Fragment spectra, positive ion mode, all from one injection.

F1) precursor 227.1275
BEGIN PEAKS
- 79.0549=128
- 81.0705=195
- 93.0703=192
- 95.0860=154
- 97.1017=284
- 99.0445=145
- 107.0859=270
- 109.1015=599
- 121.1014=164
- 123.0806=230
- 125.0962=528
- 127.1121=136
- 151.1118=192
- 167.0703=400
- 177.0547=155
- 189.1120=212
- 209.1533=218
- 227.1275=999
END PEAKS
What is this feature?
Ion formula C12H19O4+; adduct and structure open. (p = 0.99). Eluted at 3.7 min.
Fragment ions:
  79.0549 C6H7+
  81.0705 C6H9+
  93.0703 C7H9+
  95.0860 C7H11+
  97.1017 C7H13+
  99.0445 C5H7O2+
  107.0859 C8H11+
  109.1015 C8H13+
  121.1014 C9H13+
  127.1121 C8H15O+
  151.1118 C10H15O+ (C2H4O3 lost)
  167.0703 C9H11O3+ (C3H8O lost)
  189.1120 C9H17O4+ (C3H2 lost)
  227.1275 precursor

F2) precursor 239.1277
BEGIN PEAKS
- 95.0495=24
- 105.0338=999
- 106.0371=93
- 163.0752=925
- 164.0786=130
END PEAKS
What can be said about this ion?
Ion C13H19O4+, likely [M+H]+ of C13H18O4; structure open. (p = 0.97). Eluted at 3.7 min.
Fragment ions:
  105.0338 C7H5O+
  163.0752 C10H11O2+ (C3H8O2 lost)

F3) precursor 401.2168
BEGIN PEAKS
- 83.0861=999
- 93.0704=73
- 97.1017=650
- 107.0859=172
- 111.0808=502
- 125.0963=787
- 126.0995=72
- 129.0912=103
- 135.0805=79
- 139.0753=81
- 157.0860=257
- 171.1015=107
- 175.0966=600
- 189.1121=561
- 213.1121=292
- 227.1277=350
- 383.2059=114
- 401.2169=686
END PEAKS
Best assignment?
Tentative composition C20H33O8+. (p = 0.70). Eluted at 3.8 min.
Fragment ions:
  83.0861 C6H11+
  93.0704 C7H9+
  97.1017 C7H13+
  107.0859 C8H11+
  111.0808 C7H11O+
  129.0912 C7H13O2+
  135.0805 C9H11O+
  139.0753 C8H11O2+
  157.0860 C8H13O3+
  171.1015 C9H15O3+
  175.0966 C8H15O4+
  189.1121 C9H17O4+
  213.1121 C11H17O4+
  227.1277 C12H19O4+
  383.2059 C20H31O7+ (H2O lost)
  401.2169 precursor

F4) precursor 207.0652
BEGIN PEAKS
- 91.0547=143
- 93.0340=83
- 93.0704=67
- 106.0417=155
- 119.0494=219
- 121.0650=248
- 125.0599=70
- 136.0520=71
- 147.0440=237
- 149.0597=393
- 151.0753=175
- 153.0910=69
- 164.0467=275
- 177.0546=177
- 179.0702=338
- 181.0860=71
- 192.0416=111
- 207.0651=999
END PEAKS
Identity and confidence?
Ion formula C11H11O4+; adduct and structure open. (p = 1.00). Eluted at 3.7 min.
Fragment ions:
  91.0547 C7H7+
  93.0340 C6H5O+
  93.0704 C7H9+
  106.0417 C7H6O+•
  119.0494 C8H7O+ (C3H4O3 lost)
  121.0650 C8H9O+ (C3H2O3 lost)
  125.0599 C7H9O2+ (C4H2O2 lost)
  136.0520 C8H8O2+•
  147.0440 C9H7O2+ (C2H4O2 lost)
  149.0597 C9H9O2+ (C2H2O2 lost)
  151.0753 C9H11O2+ (C2O2 lost)
  164.0467 C9H8O3+•
  177.0546 C10H9O3+ (CH2O lost)
  179.0702 C10H11O3+ (CO lost)
  192.0416 C10H8O4+•
  207.0651 precursor

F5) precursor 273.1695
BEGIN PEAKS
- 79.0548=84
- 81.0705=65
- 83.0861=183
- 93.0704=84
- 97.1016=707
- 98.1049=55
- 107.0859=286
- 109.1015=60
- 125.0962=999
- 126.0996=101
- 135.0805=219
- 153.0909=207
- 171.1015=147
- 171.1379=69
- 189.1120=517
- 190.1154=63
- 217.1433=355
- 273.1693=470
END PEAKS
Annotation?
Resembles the [M+H]+ spectrum of Diethyl azelate (CCOC(=O)CCCCCCCC(=O)OCC, m/z 245.1747); the precursor differs by +CO. That gives C14H24O5 ([M+H]+). Treat the relationship as a lead only. Eluted at 3.7 min.
Fragment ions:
  79.0548 C6H7+
  83.0861 C6H11+
  93.0704 C7H9+
  97.1016 C7H13+
  107.0859 C8H11+
  109.1015 C8H13+
  135.0805 C9H11O+
  153.0909 C9H13O2+
  171.1015 C9H15O3+
  171.1379 C10H19O2+
  189.1120 C9H17O4+ (C5H8O lost)
  217.1433 C11H21O4+ (C3H4O lost)
  273.1693 precursor

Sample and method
Source: Homo sapiens
Acquired on: Q Exactive
Preparation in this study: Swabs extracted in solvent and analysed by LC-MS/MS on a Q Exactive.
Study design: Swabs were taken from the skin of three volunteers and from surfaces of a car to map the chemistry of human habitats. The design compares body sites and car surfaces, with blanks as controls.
Material: skin swab
Area: right
Dataset: MS Group 3 through 3
